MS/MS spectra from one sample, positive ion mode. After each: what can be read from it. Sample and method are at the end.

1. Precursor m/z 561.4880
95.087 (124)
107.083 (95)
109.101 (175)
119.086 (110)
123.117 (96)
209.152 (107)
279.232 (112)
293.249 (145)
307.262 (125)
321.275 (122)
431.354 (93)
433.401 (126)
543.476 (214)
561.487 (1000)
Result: Ion formula probably C36H65O4+. Observed at 8.5 min.
Assigned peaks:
- m/z 95.087 C7H11+
- m/z 109.101 C8H13+
- m/z 119.086 C9H11+
- m/z 123.117 C9H15+
- m/z 209.152 C13H21O2+
- m/z 279.232 C18H31O2+
- m/z 293.249 C19H33O2+
- m/z 307.262 C20H35O2+
- m/z 321.275 C21H37O2+
- m/z 431.354 C28H47O3+
- m/z 433.401 C29H53O2+
- m/z 543.476 C36H63O3+
- m/z 561.487 C36H65O4+ (precursor)

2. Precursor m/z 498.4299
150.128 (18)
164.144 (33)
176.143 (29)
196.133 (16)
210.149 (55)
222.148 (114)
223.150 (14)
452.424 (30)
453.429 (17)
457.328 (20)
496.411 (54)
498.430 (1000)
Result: Ion formula probably C33H56NO2+. Observed at 9.9 min.
Assigned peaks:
- m/z 150.128 C10H16N+
- m/z 164.144 C11H18N+
- m/z 176.143 C12H18N+
- m/z 196.133 C11H18NO2+
- m/z 210.149 C12H20NO2+
- m/z 222.148 C13H20NO2+
- m/z 452.424 C32H54N+
- m/z 498.430 C33H56NO2+ (precursor)

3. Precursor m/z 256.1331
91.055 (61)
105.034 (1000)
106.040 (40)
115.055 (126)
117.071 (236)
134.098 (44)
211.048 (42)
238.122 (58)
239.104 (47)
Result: [M+H]+ of N-Benzoyl-L-phenylalaninol (C16H17NO2); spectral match. O=C(NC(CO)Cc1ccccc1)c1ccccc1. Belongs to Benzenoids / Benzene and substituted derivatives. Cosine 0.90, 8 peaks. Observed at 5.6 min.
Assigned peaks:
- m/z 91.055 C7H7+ benzyl/tropylium
- m/z 105.034 C7H5O+ benzoyl
- m/z 115.055 C9H7+
- m/z 117.071 C9H9+
- m/z 134.098 C9H12N+
- m/z 238.122 C16H16NO+
- m/z 239.104 C16H15O2+

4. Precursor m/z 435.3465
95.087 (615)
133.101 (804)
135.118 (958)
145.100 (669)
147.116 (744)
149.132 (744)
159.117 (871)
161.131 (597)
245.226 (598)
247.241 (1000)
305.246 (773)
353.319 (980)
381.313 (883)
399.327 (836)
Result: The ion is C27H47O4+. Observed at 9.8 min.
Assigned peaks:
- m/z 95.087 C7H11+
- m/z 133.101 C10H13+
- m/z 135.118 C10H15+
- m/z 145.100 C11H13+
- m/z 147.116 C11H15+
- m/z 149.132 C11H17+
- m/z 159.117 C12H15+
- m/z 161.131 C12H17+
- m/z 245.226 C18H29+
- m/z 247.241 C18H31+
- m/z 305.246 C20H33O2+
- m/z 353.319 C26H41+
- m/z 381.313 C27H41O+
- m/z 399.327 C27H43O2+

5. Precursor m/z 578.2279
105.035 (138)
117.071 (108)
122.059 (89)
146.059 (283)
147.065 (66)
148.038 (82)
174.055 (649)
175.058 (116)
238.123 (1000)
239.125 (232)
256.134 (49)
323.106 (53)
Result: C34H32N3O6+; most likely C34H31N3O6 as [M+H]+. No structure assigned. Observed at 7.4 min.
Assigned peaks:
- m/z 105.035 C7H5O+
- m/z 117.071 C9H9+
- m/z 122.059 C7H8NO+
- m/z 146.059 C9H8NO+
- m/z 148.038 C8H6NO2+
- m/z 174.055 C10H8NO2+
- m/z 238.123 C16H16NO+
- m/z 256.134 C16H18NO2+

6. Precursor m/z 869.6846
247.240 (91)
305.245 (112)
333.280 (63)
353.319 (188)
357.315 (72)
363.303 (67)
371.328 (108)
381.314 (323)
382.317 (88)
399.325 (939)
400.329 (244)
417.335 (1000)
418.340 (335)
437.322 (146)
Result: The ion is C54H93O8+. Likely class: Prenol lipids. Observed at 9.8 min.
Assigned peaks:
- m/z 247.240 C18H31+
- m/z 305.245 C20H33O2+
- m/z 333.280 C22H37O2+
- m/z 353.319 C26H41+
- m/z 357.315 C25H41O+
- m/z 363.303 C27H39+
- m/z 371.328 C26H43O+
- m/z 381.314 C27H41O+
- m/z 399.325 C27H43O2+
- m/z 417.335 C27H45O3+

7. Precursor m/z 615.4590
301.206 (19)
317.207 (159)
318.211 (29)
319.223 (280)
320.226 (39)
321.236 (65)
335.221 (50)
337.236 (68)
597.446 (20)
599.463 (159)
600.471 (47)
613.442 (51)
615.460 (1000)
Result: The ion is C36H64NaO6+. Observed at 11.1 min.
Assigned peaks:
- m/z 317.207 C18H30NaO3+
- m/z 321.236 C18H34NaO3+
- m/z 597.446 C36H62NaO5+
- m/z 615.460 C36H64NaO6+ (precursor)

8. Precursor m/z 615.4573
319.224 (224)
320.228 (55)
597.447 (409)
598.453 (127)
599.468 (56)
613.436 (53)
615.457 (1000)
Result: The ion is C36H64NaO6+. Observed at 10.6 min.
Assigned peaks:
- m/z 597.447 C36H62NaO5+
- m/z 615.457 C36H64NaO6+ (precursor)

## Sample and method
Study organism: Homo sapiens
Instrument: maXis
Preparation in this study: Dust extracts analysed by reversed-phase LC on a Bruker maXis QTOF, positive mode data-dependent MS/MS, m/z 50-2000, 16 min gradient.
Dataset: Mattress Dust
